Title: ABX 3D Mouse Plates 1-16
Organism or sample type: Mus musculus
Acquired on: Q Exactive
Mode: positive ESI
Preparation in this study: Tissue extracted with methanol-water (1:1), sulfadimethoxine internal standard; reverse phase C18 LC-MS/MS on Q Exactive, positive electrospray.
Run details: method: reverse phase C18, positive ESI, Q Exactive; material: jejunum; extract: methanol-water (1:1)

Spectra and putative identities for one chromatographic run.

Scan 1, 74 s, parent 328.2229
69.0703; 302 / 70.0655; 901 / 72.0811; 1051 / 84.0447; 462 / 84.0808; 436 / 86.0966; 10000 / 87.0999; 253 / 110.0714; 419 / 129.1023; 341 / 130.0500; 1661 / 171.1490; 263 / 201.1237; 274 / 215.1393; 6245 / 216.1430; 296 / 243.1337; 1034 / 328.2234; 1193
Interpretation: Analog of Leucylproline (CC(C)CC(N)C(=O)N1CCCC1C(=O)O); mass difference +99.0684, +C5H9NO. So [M+H]+ of C16H29N3O4. Most simply a valine-size residue added, position undetermined. The scaffold is a hypothesis.
Peaks: 69.0703: C5H9+ | 70.0655: C4H8N+ | 72.0811: C4H10N+ | 84.0447: C4H6NO+ | 84.0808: C5H10N+ | 86.0966: C5H12N+ | 110.0714: C5H8N3+ | 171.1490: C9H19N2O+ | 215.1393: C10H19N2O3+ | 328.2234: C16H30N3O4+ precursor

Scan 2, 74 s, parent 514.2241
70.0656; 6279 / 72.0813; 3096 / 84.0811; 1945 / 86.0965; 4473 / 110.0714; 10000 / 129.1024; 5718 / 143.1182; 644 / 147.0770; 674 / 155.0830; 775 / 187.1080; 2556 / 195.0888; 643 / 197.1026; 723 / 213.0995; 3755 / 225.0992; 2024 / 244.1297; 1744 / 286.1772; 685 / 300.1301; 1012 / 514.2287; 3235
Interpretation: Ion C20H32N7O9+, likely [M+H]+ of C20H31N7O9; structure open. Class: Polypeptides.
Peaks: 70.0656: C4H8N+ | 72.0813: C4H10N+ | 84.0811: C5H10N+ | 86.0965: C5H12N+ | 110.0714: C5H8N3+ | 143.1182: C7H15N2O+ | 147.0770: C5H11N2O3+ | 187.1080: C8H15N2O3+ | 195.0888: C8H11N4O2+ | 213.0995: C10H15NO4+• | 225.0992: C9H13N4O3+ | 244.1297: C10H18N3O4+ | 514.2287: C20H32N7O9+ precursor
Ranked candidates for C20H31N7O9 [M+H]+: CC(C)C(NC(=O)C(N)CC(=O)O)C(=O)NC(CO)C(=O)NC(Cc1cnc[nH]1)C(=O)NCC(=O)O (in silico) (0.21) | not listed (0.79)

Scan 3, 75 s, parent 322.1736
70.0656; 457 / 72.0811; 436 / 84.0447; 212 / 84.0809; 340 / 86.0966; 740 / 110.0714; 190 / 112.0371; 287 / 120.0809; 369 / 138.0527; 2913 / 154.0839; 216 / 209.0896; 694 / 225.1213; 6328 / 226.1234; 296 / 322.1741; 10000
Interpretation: Ion C14H25N3NaO4+, likely [M+Na]+ of C14H25N3O4; structure open.
Peaks: 70.0656: C4H8N+ | 72.0811: C4H10N+ | 84.0809: C5H10N+ | 86.0966: C5H12N+ | 112.0371: C3H7NNaO2+ | 120.0809: C8H10N+ | 138.0527: C5H9NNaO2+ | 209.0896: C8H14N2NaO3+ | 225.1213: C9H18N2NaO3+ (C5H7NO lost) | 322.1741: C14H25N3NaO4+ precursor
Ranked candidates for C14H25N3O4 [M+Na]+: Leu-Ala-Pro, CC(C)CC(N)C(=O)NC(C)C(=O)N1CCCC1C(=O)O (0.16) | Ile-Ala-Pro, CCC(C)C(N)C(=O)NC(C)C(=O)N1CCCC1C(=O)O (0.15) | not listed (0.69)

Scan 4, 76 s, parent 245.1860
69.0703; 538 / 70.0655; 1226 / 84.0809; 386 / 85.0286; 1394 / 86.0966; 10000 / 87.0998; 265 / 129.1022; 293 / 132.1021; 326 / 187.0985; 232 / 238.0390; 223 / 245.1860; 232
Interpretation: [M+H]+, C12H24N2O3, CC(C)CC(N)C(=O)NC(CC(C)C)C(=O)O, Leucylleucine [level 2] Could also be H-Leu-Ile-OH (CCC(C)C(NC(=O)C(N)CC(C)C)C(=O)O). Belongs to Carboxylic acids and derivatives.
Peaks: 70.0655: C4H8N+ | 84.0809: C5H10N+ | 86.0966: C5H12N+ | 132.1021: C6H14NO2+ | 245.1860: C12H25N2O3+ precursor

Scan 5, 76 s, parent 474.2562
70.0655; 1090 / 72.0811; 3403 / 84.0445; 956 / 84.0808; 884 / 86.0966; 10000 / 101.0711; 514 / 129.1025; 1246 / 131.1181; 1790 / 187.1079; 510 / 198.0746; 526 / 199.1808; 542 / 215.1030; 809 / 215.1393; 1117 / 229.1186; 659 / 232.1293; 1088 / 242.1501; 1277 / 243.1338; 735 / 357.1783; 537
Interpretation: Ion C20H36N5O8+, likely [M+H]+ of C20H35N5O8; structure open.
Peaks: 70.0655: C4H8N+ | 72.0811: C4H10N+ | 84.0445: C4H6NO+ | 84.0808: C5H10N+ | 86.0966: C5H12N+ | 101.0711: C4H9N2O+ | 131.1181: C6H15N2O+ | 187.1079: C8H15N2O3+ | 199.1808: C11H23N2O+ | 215.1030: C9H15N2O4+ | 215.1393: C10H19N2O3+ | 229.1186: C10H17N2O4+ | 232.1293: C9H18N3O4+ | 242.1501: C11H20N3O3+ | 243.1338: C11H19N2O4+
Ranked candidates for C20H35N5O8 [M+H]+: CC(C)CC(N)C(=O)NC(CCC(=O)O)C(=O)NC(CC(N)=O)C(=O)NC(C(=O)O)C(C)C (in silico) (0.12) | not listed (0.88)

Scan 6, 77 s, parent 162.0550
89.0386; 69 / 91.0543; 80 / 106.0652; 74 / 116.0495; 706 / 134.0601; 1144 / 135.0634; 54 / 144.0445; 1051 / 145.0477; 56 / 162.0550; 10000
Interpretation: Ion C9H8NO2+, likely [M+H]+ of C9H7NO2; structure open.
Peaks: 89.0386: C7H5+ (C2H3NO2 lost) | 91.0543: C7H7+ (C2HNO2 lost) | 106.0652: C7H8N+ (C2O2 lost) | 116.0495: C8H6N+ (CH2O2 lost) | 134.0601: C8H8NO+ (CO lost) | 144.0445: C9H6NO+ (H2O lost) | 162.0550: C9H8NO2+ precursor
Ranked candidates for C9H7NO2 [M+H]+: Quinoline-4,8-diol, Oc1ccnc2c(O)cccc12 (0.06) | quinoline-2,6-diol, Oc1ccc2nc(O)ccc2c1 (0.05) | 1,5-isoquinolinediol, O=c1[nH]ccc2c(O)cccc12 (0.04) | 4,6-Dihydroxyquinoline, O=c1cc[nH]c2ccc(O)cc12 (0.04) | not listed (0.81)

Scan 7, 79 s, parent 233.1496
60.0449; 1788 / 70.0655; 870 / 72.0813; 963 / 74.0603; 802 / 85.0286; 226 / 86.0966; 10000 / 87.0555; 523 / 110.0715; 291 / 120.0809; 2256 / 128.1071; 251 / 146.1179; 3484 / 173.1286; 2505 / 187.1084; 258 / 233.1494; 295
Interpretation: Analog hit: Ser-Ile | CCC(C)C(NC(=O)C(N)CO)C(=O)O | [M+H]+ | delta +14.0157 | +CH2. Likely C10H20N2O4, observed as [M+H]+. Reads as one more CH2 (methylated form or homolog). The formula is firmer than the structure.
Peaks: 60.0449: C2H6NO+ | 70.0655: C4H8N+ | 72.0813: C4H10N+ | 74.0603: C3H8NO+ | 86.0966: C5H12N+ | 87.0555: C3H7N2O+ | 128.1071: C7H14NO+ | 146.1179: C7H16NO2+ (C3H5NO2 lost) | 173.1286: C8H17N2O2+ (C2H4O2 lost) | 233.1494: C10H21N2O4+ precursor

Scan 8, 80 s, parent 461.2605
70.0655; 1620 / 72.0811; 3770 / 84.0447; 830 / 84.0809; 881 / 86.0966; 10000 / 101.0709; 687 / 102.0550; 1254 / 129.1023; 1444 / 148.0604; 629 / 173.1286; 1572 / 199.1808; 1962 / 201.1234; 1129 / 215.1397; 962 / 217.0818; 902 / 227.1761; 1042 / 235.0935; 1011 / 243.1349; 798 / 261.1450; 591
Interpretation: Ion C20H37N4O8+, likely [M+H]+ of C20H36N4O8; structure open. Class: Polypeptides.
Peaks: 70.0655: C4H8N+ | 72.0811: C4H10N+ | 84.0447: C4H6NO+ | 84.0809: C5H10N+ | 86.0966: C5H12N+ | 101.0709: C4H9N2O+ | 102.0550: C4H8NO2+ | 148.0604: C5H10NO4+ | 173.1286: C8H17N2O2+ | 199.1808: C11H23N2O+ | 201.1234: C9H17N2O3+ | 215.1397: C10H19N2O3+ | 217.0818: C8H13N2O5+ | 227.1761: C12H23N2O2+ | 235.0935: C8H15N2O6+ | 243.1349: C11H19N2O4+ | 261.1450: C11H21N2O5+

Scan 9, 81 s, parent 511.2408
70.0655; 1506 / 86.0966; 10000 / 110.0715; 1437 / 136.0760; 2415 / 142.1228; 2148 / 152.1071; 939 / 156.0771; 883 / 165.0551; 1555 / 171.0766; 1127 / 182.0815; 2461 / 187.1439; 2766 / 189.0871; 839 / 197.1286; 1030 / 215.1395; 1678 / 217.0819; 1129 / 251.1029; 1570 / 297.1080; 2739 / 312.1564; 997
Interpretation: Ion C23H35N4O9+, likely [M+H]+ of C23H34N4O9; structure open. Class: Polypeptides.
Peaks: 70.0655: C4H8N+ | 86.0966: C5H12N+ | 110.0715: C5H8N3+ | 136.0760: C8H10NO+ | 142.1228: C8H16NO+ | 152.1071: C9H14NO+ | 156.0771: C6H10N3O2+ | 165.0551: C9H9O3+ | 171.0766: C7H11N2O3+ | 182.0815: C9H12NO3+ | 187.1439: C9H19N2O2+ | 189.0871: C7H13N2O4+ | 197.1286: C10H17N2O2+ | 215.1395: C10H19N2O3+ | 217.0819: C8H13N2O5+ | 251.1029: C12H15N2O4+ | 297.1080: C13H17N2O6+ | 312.1564: C14H22N3O5+
Ranked candidates for C23H34N4O9 [M+H]+: CC(C)CC(N)C(=O)NC(C(=O)NC(CC(=O)O)C(=O)NC(Cc1ccc(O)cc1)C(=O)O)C(C)O (in silico) (0.14) | CCC(C)C(N)C(=O)NC(C(=O)NC(CC(=O)O)C(=O)NC(Cc1ccc(O)cc1)C(=O)O)C(C)O (in silico) (0.05) | not listed (0.81)

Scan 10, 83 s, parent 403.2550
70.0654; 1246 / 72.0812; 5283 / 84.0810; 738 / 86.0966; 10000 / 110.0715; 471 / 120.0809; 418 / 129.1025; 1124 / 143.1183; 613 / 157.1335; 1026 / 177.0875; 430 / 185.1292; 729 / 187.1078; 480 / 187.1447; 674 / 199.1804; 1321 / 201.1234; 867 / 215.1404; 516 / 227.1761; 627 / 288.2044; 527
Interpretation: Ion C18H35N4O6+, likely [M+H]+ of C18H34N4O6; structure open.
Peaks: 70.0654: C4H8N+ | 72.0812: C4H10N+ | 84.0810: C5H10N+ | 86.0966: C5H12N+ | 110.0715: C5H8N3+ | 120.0809: C8H10N+ | 143.1183: C7H15N2O+ | 157.1335: C8H17N2O+ | 177.0875: C6H13N2O4+ | 185.1292: C9H17N2O2+ | 187.1078: C8H15N2O3+ | 187.1447: C9H19N2O2+ | 199.1804: C11H23N2O+ | 201.1234: C9H17N2O3+ | 227.1761: C12H23N2O2+

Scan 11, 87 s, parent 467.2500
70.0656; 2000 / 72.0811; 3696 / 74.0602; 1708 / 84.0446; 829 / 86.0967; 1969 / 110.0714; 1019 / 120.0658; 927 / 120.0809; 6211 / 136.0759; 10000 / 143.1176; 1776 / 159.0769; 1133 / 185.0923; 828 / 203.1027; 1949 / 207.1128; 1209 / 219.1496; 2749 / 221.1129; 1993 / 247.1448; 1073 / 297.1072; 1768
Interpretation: Ion C22H35N4O7+, likely [M+H]+ of C22H34N4O7; structure open. Class: Polypeptides.
Peaks: 70.0656: C4H8N+ | 72.0811: C4H10N+ | 74.0602: C3H8NO+ | 84.0446: C4H6NO+ | 86.0967: C5H12N+ | 110.0714: C5H8N3+ | 120.0658: C4H10NO3+ | 120.0809: C8H10N+ | 136.0759: C8H10NO+ | 143.1176: C7H15N2O+ | 159.0769: C6H11N2O3+ | 185.0923: C8H13N2O3+ | 203.1027: C8H15N2O4+ | 207.1128: C11H15N2O2+ | 219.1496: C13H19N2O+ | 221.1129: C8H17N2O5+ | 247.1448: C14H19N2O2+
Ranked candidates for C22H34N4O7 [M+H]+: CC(C)C(NC(=O)C(N)Cc1ccccc1)C(=O)NC(C(=O)NC(C(=O)O)C(C)O)C(C)O (in silico) (0.11) | CC(C)C(N)C(=O)NC(Cc1ccccc1)C(=O)NC(C(=O)NC(C(=O)O)C(C)O)C(C)O (in silico) (0.06) | not listed (0.83)

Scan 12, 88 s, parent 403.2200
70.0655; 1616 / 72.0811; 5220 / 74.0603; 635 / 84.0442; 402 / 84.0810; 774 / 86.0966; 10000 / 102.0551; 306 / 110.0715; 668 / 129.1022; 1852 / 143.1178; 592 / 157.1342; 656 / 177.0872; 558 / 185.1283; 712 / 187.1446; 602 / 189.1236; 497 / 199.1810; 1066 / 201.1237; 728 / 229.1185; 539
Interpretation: Ion C17H31N4O7+, likely [M+H]+ of C17H30N4O7; structure open.
Peaks: 70.0655: C4H8N+ | 72.0811: C4H10N+ | 74.0603: C3H8NO+ | 84.0442: C4H6NO+ | 84.0810: C5H10N+ | 86.0966: C5H12N+ | 110.0715: C5H8N3+ | 143.1178: C7H15N2O+ | 157.1342: C8H17N2O+ | 177.0872: C6H13N2O4+ | 185.1283: C9H17N2O2+ | 187.1446: C9H19N2O2+ | 189.1236: C8H17N2O3+ | 199.1810: C11H23N2O+ | 201.1237: C9H17N2O3+ | 229.1185: C10H17N2O4+

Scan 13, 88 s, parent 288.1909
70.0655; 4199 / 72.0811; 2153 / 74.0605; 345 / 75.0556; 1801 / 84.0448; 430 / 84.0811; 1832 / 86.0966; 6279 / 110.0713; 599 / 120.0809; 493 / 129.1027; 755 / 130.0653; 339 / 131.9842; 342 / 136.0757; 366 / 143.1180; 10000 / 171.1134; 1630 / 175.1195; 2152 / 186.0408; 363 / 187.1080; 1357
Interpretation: Ion C13H26N3O4+, likely [M+H]+ of C13H25N3O4; structure open.
Peaks: 70.0655: C4H8N+ | 72.0811: C4H10N+ | 75.0556: C2H7N2O+ | 84.0448: C4H6NO+ | 84.0811: C5H10N+ | 86.0966: C5H12N+ | 110.0713: C5H8N3+ | 120.0809: C8H10N+ | 143.1180: C7H15N2O+ | 171.1134: C8H15N2O2+ | 187.1080: C8H15N2O3+
Ranked candidates for C13H25N3O4 [M+H]+: Gly-Ile-Val, CCC(C)C(NC(=O)CN)C(=O)NC(C(=O)O)C(C)C (0.30) | Gly-Leu-Val, CC(C)CC(NC(=O)CN)C(=O)NC(C(=O)O)C(C)C (0.08) | not listed (0.62)

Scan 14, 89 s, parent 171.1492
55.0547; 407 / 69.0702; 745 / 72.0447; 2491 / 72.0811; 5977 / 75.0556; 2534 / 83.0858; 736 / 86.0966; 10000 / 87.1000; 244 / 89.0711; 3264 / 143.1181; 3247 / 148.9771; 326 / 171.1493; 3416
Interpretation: Ion C9H19N2O+, likely [M+H]+ of C9H18N2O; structure open.
Peaks: 55.0547: C4H7+ | 69.0702: C5H9+ | 72.0447: C3H6NO+ (C6H13N lost) | 72.0811: C4H10N+ (C5H9NO lost) | 75.0556: C2H7N2O+ (C7H12 lost) | 83.0858: C6H11+ (C3H8N2O lost) | 86.0966: C5H12N+ (C4H7NO lost) | 89.0711: C3H9N2O+ (C6H10 lost) | 143.1181: C7H15N2O+ (C2H4 lost) | 171.1493: C9H19N2O+ precursor
Ranked candidates for C9H18N2O [M+H]+: 3-Cyclohexyl-1,1-dimethylurea, CN(C)C(=O)NC1CCCCC1 (0.17) | not listed (0.83)

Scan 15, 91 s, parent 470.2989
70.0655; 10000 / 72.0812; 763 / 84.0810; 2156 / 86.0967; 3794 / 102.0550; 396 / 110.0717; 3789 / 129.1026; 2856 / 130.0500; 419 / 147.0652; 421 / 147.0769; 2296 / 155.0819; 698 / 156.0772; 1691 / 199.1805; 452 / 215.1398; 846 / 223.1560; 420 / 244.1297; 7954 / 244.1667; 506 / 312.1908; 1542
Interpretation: Ion C22H40N5O6+, likely [M+H]+ of C22H39N5O6; structure open.
Peaks: 70.0655: C4H8N+ | 72.0812: C4H10N+ | 84.0810: C5H10N+ | 86.0967: C5H12N+ | 110.0717: C5H8N3+ | 130.0500: C5H8NO3+ | 147.0652: C6H11O4+ | 147.0769: C5H11N2O3+ | 155.0819: C7H11N2O2+ | 156.0772: C6H10N3O2+ | 199.1805: C11H23N2O+ | 215.1398: C10H19N2O3+ | 223.1560: C11H19N4O+ | 244.1297: C10H18N3O4+ | 244.1667: C11H22N3O3+
Ranked candidates for C22H39N5O6 [M+H]+: CCC(C)C(NC(=O)C(N)CC(C)C)C(=O)N1CCCC1C(=O)NC(CCC(N)=O)C(=O)O (in silico) (0.07) | CCC(C)C(N)C(=O)NC(C(=O)N1CCCC1C(=O)NC(CCC(N)=O)C(=O)O)C(C)CC (in silico) (0.05) | CCC(C)C(N)C(=O)NC(CC(C)C)C(=O)N1CCCC1C(=O)NC(CCC(N)=O)C(=O)O (in silico) (0.03) | not listed (0.85)

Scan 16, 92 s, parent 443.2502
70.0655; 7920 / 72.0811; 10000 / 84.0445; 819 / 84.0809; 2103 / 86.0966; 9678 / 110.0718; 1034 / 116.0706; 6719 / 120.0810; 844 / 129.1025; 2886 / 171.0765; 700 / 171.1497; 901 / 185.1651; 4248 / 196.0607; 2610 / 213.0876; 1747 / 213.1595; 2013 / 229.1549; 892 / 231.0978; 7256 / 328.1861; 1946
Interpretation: Ion C20H35N4O7+, likely [M+H]+ of C20H34N4O7; structure open.
Peaks: 70.0655: C4H8N+ | 72.0811: C4H10N+ | 84.0445: C4H6NO+ | 84.0809: C5H10N+ | 86.0966: C5H12N+ | 110.0718: C5H8N3+ | 116.0706: C5H10NO2+ | 120.0810: C8H10N+ | 171.0765: C7H11N2O3+ | 171.1497: C9H19N2O+ | 185.1651: C10H21N2O+ | 196.0607: C9H10NO4+ | 213.0876: C9H13N2O4+ | 213.1595: C11H21N2O2+ | 229.1549: C11H21N2O3+ | 231.0978: C9H15N2O5+ | 328.1861: C15H26N3O5+

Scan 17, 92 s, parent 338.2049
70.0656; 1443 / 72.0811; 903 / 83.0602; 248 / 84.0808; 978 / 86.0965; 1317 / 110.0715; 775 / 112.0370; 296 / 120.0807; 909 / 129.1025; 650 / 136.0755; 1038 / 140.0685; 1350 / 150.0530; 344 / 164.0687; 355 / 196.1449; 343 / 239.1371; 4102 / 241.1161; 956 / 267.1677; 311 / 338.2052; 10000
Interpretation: Ion C15H29N3NaO4+, likely [M+Na]+ of C15H29N3O4; structure open.
Peaks: 70.0656: C4H8N+ | 72.0811: C4H10N+ | 83.0602: C4H7N2+ | 84.0808: C5H10N+ | 86.0965: C5H12N+ | 110.0715: C5H8N3+ | 112.0370: C3H7NNaO2+ | 120.0807: C8H10N+ | 136.0755: C8H10NO+ | 140.0685: C5H11NNaO2+ | 150.0530: C6H9NNaO2+ | 164.0687: C7H11NNaO2+ | 196.1449: C10H18N3O+ | 239.1371: C10H20N2NaO3+ (C5H9NO lost) | 241.1161: C9H18N2NaO4+ (C6H11N lost) | 267.1677: C12H24N2NaO3+ (C3H5NO lost) | 338.2052: C15H29N3NaO4+ precursor
Ranked candidates for C15H29N3O4 [M+Na]+: CC(C)C(N)C(=O)NC(C(=O)NC(C(=O)O)C(C)C)C(C)C (0.39) | 2-[2-(2-aminopentanoylamino)pentanoylamino]pentanoic acid, CCCC(N)C(=O)NC(CCC)C(=O)NC(CCC)C(=O)O (0.12) | not listed (0.49)

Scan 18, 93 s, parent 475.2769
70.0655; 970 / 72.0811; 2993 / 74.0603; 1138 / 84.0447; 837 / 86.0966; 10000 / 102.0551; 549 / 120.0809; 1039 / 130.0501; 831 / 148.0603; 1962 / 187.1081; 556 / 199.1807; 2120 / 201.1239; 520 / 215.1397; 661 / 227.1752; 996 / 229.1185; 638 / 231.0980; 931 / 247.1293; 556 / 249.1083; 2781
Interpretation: Ion C21H39N4O8+, likely [M+H]+ of C21H38N4O8; structure open.
Peaks: 70.0655: C4H8N+ | 72.0811: C4H10N+ | 74.0603: C3H8NO+ | 84.0447: C4H6NO+ | 86.0966: C5H12N+ | 102.0551: C4H8NO2+ | 120.0809: C8H10N+ | 130.0501: C5H8NO3+ | 148.0603: C5H10NO4+ | 187.1081: C8H15N2O3+ | 199.1807: C11H23N2O+ | 201.1239: C9H17N2O3+ | 215.1397: C10H19N2O3+ | 227.1752: C12H23N2O2+ | 229.1185: C10H17N2O4+ | 231.0980: C9H15N2O5+ | 247.1293: C10H19N2O5+ | 249.1083: C9H17N2O6+
Ranked candidates for C21H38N4O8 [M+H]+: CCC(C)C(N)C(=O)NC(CC(C)C)C(=O)NC(C(=O)NC(CCC(=O)O)C(=O)O)C(C)O (0.14) | CCC(C)C(N)C(=O)NC(C(=O)NC(C(=O)NC(CCC(=O)O)C(=O)O)C(C)O)C(C)CC (in silico) (0.08) | CCC(C)C(NC(=O)C(N)CC(C)C)C(=O)NC(C(=O)NC(CCC(=O)O)C(=O)O)C(C)O (in silico) (0.03) | not listed (0.75)

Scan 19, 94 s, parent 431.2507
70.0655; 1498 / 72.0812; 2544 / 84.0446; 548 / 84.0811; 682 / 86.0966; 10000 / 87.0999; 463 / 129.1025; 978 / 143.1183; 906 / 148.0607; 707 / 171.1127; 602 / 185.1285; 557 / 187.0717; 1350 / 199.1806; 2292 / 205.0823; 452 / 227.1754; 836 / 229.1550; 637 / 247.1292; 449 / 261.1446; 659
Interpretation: Ion C19H35N4O7+, likely [M+H]+ of C19H34N4O7; structure open. Class: Polypeptides.
Peaks: 70.0655: C4H8N+ | 72.0812: C4H10N+ | 84.0446: C4H6NO+ | 84.0811: C5H10N+ | 86.0966: C5H12N+ | 143.1183: C7H15N2O+ | 148.0607: C5H10NO4+ | 171.1127: C8H15N2O2+ | 185.1285: C9H17N2O2+ | 187.0717: C7H11N2O4+ | 199.1806: C11H23N2O+ | 205.0823: C7H13N2O5+ | 227.1754: C12H23N2O2+ | 229.1550: C11H21N2O3+ | 247.1292: C10H19N2O5+ | 261.1446: C11H21N2O5+

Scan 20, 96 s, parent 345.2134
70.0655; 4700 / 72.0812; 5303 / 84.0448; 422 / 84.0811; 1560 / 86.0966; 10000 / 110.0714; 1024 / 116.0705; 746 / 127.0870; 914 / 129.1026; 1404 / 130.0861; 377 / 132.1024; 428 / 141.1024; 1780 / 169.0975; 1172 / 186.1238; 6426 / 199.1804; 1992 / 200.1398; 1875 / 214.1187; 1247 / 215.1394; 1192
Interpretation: Ion C15H29N4O5+, likely [M+H]+ of C15H28N4O5; structure open.
Peaks: 70.0655: C4H8N+ | 72.0812: C4H10N+ | 84.0448: C4H6NO+ | 84.0811: C5H10N+ | 86.0966: C5H12N+ | 110.0714: C5H8N3+ | 116.0705: C5H10NO2+ | 127.0870: C6H11N2O+ | 132.1024: C6H14NO2+ | 141.1024: C7H13N2O+ | 169.0975: C8H13N2O2+ | 186.1238: C8H16N3O2+ | 199.1804: C11H23N2O+ | 200.1398: C9H18N3O2+ | 214.1187: C9H16N3O3+ | 215.1394: C10H19N2O3+
Ranked candidates for C15H28N4O5 [M+H]+: Asn-Val-Ile, CCC(C)C(NC(=O)C(NC(=O)C(N)CC(N)=O)C(C)C)C(=O)O (0.16) | Asn-Val-Leu, CC(C)CC(NC(=O)C(NC(=O)C(N)CC(N)=O)C(C)C)C(=O)O (0.06) | not listed (0.78)

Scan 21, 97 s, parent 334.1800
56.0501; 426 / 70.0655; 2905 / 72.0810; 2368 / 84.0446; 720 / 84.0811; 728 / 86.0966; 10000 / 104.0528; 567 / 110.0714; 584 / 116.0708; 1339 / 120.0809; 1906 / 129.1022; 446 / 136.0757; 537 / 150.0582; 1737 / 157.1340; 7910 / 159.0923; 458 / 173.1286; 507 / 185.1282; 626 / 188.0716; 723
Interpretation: Ion C14H28N3O4S+, likely [M+H]+ of C14H27N3O4S; structure open.
Peaks: 56.0501: C3H6N+ | 70.0655: C4H8N+ | 72.0810: C4H10N+ | 84.0446: C4H6NO+ | 84.0811: C5H10N+ | 86.0966: C5H12N+ | 104.0528: C4H10NS+ | 110.0714: C5H8N3+ | 116.0708: C5H10NO2+ | 120.0809: C8H10N+ | 136.0757: C8H10NO+ | 150.0582: C5H12NO2S+ | 157.1340: C8H17N2O+ | 159.0923: C10H11N2+ | 173.1286: C8H17N2O2+ | 185.1282: C9H17N2O2+
Ranked candidates for C14H27N3O4S [M+H]+: Ala-Ile-Met, CCC(C)C(NC(=O)C(C)N)C(=O)NC(CCSC)C(=O)O (0.30) | Ala-Leu-Met, CSCCC(NC(=O)C(CC(C)C)NC(=O)C(C)N)C(=O)O (0.08) | not listed (0.62)

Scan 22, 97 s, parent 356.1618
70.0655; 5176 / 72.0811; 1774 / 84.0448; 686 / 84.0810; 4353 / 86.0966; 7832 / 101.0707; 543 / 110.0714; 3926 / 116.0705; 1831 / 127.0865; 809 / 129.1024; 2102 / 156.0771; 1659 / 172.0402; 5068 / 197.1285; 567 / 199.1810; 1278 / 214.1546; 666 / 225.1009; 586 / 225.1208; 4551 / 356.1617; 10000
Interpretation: Ion C14H27N3NaO4S+, likely [M+Na]+ of C14H27N3O4S; structure open.
Peaks: 70.0655: C4H8N+ | 72.0811: C4H10N+ | 84.0448: C4H6NO+ | 84.0810: C5H10N+ | 86.0966: C5H12N+ | 101.0707: C4H9N2O+ | 110.0714: C5H8N3+ | 116.0705: C5H10NO2+ | 127.0865: C6H11N2O+ | 156.0771: C6H10N3O2+ | 197.1285: C10H17N2O2+ | 199.1810: C11H23N2O+ | 214.1546: C10H20N3O2+ | 225.1208: C9H18N2NaO3+ | 356.1617: C14H27N3NaO4S+ precursor
Ranked candidates for C14H27N3O4S [M+Na]+: Ala-Ile-Met, CCC(C)C(NC(=O)C(C)N)C(=O)NC(CCSC)C(=O)O (0.10) | Ala-Leu-Met, CSCCC(NC(=O)C(CC(C)C)NC(=O)C(C)N)C(=O)O (0.05) | not listed (0.85)

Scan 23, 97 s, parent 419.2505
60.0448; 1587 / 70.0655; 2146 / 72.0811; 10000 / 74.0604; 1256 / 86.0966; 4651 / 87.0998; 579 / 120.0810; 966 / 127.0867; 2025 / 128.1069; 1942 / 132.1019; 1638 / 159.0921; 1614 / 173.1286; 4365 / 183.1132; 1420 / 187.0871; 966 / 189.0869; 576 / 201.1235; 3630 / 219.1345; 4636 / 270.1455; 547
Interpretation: Ion C18H35N4O7+, likely [M+H]+ of C18H34N4O7; structure open. Class: Polypeptides.
Peaks: 60.0448: C2H6NO+ | 70.0655: C4H8N+ | 72.0811: C4H10N+ | 74.0604: C3H8NO+ | 86.0966: C5H12N+ | 120.0810: C8H10N+ | 127.0867: C6H11N2O+ | 128.1069: C7H14NO+ | 132.1019: C6H14NO2+ | 159.0921: C10H11N2+ | 173.1286: C8H17N2O2+ | 183.1132: C9H15N2O2+ | 187.0871: C11H11N2O+ | 189.0869: C7H13N2O4+ | 201.1235: C9H17N2O3+ | 219.1345: C9H19N2O4+ | 270.1455: C12H20N3O4+
Ranked candidates for C18H34N4O7 [M+H]+: CC(C)CC(NC(=O)C(CO)NC(=O)C(NC(=O)C(N)C(C)C)C(C)O)C(=O)O (in silico) (0.08) | CCC(C)C(NC(=O)C(CO)NC(=O)C(NC(=O)C(N)C(C)C)C(C)O)C(=O)O (in silico) (0.05) | not listed (0.87)

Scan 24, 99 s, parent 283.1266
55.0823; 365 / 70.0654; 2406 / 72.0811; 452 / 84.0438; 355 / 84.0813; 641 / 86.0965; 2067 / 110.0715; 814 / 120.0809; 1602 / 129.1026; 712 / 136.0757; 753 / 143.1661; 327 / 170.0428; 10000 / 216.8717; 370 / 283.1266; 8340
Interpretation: Ion C11H20N2NaO5+, likely [M+Na]+ of C11H20N2O5; structure open. Class: Carboxylic acids and derivatives.
Peaks: 70.0654: C4H8N+ | 72.0811: C4H10N+ | 84.0813: C5H10N+ | 86.0965: C5H12N+ | 120.0809: C8H10N+ | 136.0757: C8H10NO+ | 170.0428: C5H9NNaO4+ | 283.1266: C11H20N2NaO5+ precursor
Ranked candidates for C11H20N2O5 [M+Na]+: Isoleucylglutamate, CCC(C)C(N)C(=O)NC(CCC(=O)O)C(=O)O (0.10) | Leu-Glu, CC(C)CC(N)C(=O)NC(CCC(=O)O)C(=O)O (0.05) | not listed (0.85)

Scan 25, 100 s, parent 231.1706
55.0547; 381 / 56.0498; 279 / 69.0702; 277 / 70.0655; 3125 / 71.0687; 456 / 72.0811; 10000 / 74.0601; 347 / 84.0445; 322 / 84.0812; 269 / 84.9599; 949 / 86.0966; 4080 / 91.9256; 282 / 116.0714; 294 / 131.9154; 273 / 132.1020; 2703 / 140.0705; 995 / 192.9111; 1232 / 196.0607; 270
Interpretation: Ion C11H23N2O3+, likely [M+H]+ of C11H22N2O3; structure open. Class: Carboxylic acids and derivatives.
Peaks: 70.0655: C4H8N+ | 72.0811: C4H10N+ | 86.0966: C5H12N+ | 132.1020: C6H14NO2+ (C5H9NO lost)
Ranked candidates for C11H22N2O3 [M+H]+: Valylleucine, CC(C)CC(NC(=O)C(N)C(C)C)C(=O)O (0.08) | ValylIsoleucine, CCC(C)C(NC(=O)C(N)C(C)C)C(=O)O (0.05) | not listed (0.87)

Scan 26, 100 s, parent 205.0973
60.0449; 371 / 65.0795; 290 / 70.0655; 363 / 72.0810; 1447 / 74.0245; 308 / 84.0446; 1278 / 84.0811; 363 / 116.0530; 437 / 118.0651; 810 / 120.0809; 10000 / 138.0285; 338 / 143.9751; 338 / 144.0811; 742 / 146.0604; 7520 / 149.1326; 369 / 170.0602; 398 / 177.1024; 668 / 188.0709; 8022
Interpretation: C11H12N2O2, seen as [M+H]+; assigned to Tryptophan, NC(Cc1c[nH]c2ccccc12)C(=O)O. Class: Indoles and derivatives.
Peaks: 84.0446: C4H6NO+ | 118.0651: C8H8N+ (piece *c1c[nH]c2ccccc12) | 120.0809: C8H10N+ (C3H3NO2 lost) | 144.0811: C10H10N+ (CH3NO2 lost) | 146.0604: C9H8NO+ (C2H5NO lost) | 177.1024: C10H13N2O+ (CO lost) | 188.0709: C11H10NO2+ (NH3 lost)
Ranked candidates for C11H12N2O2 [M+H]+: Tryptophan, NC(Cc1c[nH]c2ccccc12)C(=O)O (0.91) | not listed (0.09)

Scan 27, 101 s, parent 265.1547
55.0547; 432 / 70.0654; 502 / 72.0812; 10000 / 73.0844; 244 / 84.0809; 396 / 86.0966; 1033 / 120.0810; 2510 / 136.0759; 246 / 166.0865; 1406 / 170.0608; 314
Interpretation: [M+H]+ of Valylphenylalanine (C14H20N2O3); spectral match. CC(C)C(N)C(=O)NC(Cc1ccccc1)C(=O)O. Class: Organic acids and derivatives > Carboxylic acids and derivatives.
Peaks: 55.0547: C4H7+ | 70.0654: C4H8N+ | 72.0812: C4H10N+ valine immonium | 84.0809: C5H10N+ | 86.0966: C5H12N+ | 120.0810: C8H10N+ phenylalanine immonium | 166.0865: C9H12NO2+ (piece *NC(Cc1ccccc1)C(=O)O)

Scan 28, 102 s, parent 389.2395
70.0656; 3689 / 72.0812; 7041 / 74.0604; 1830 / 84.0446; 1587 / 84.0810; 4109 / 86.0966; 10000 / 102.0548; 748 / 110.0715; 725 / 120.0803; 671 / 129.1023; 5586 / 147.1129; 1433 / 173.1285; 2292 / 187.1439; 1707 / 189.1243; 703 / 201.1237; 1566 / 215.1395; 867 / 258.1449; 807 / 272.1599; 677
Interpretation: Ion C17H33N4O6+, likely [M+H]+ of C17H32N4O6; structure open. Class: Polypeptides.
Peaks: 70.0656: C4H8N+ | 72.0812: C4H10N+ | 74.0604: C3H8NO+ | 84.0446: C4H6NO+ | 84.0810: C5H10N+ | 86.0966: C5H12N+ | 102.0548: C4H8NO2+ | 110.0715: C5H8N3+ | 120.0803: C8H10N+ | 147.1129: C6H15N2O2+ | 173.1285: C8H17N2O2+ | 187.1439: C9H19N2O2+ | 189.1243: C8H17N2O3+ | 201.1237: C9H17N2O3+ | 215.1395: C10H19N2O3+ | 258.1449: C11H20N3O4+ | 272.1599: C12H22N3O4+

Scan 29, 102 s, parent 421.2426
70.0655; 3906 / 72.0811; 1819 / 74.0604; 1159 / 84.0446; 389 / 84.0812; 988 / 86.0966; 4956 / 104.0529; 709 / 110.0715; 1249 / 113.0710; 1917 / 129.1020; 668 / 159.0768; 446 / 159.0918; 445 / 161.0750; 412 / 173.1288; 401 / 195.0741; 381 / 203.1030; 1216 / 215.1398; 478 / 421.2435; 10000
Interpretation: Ion C19H34N4NaO5+, likely [M+Na]+ of C19H34N4O5; structure open. Class: Polypeptides. Another ion of the same compound would help confirm this.
Peaks: 70.0655: C4H8N+ | 72.0811: C4H10N+ | 74.0604: C3H8NO+ | 84.0446: C4H6NO+ | 84.0812: C5H10N+ | 86.0966: C5H12N+ | 110.0715: C5H8N3+ | 113.0710: C5H9N2O+ | 159.0768: C6H11N2O3+ | 159.0918: C10H11N2+ | 173.1288: C8H17N2O2+ | 195.0741: C7H12N2NaO3+ | 203.1030: C8H15N2O4+ | 215.1398: C10H19N2O3+ | 421.2435: C19H34N4NaO5+ precursor
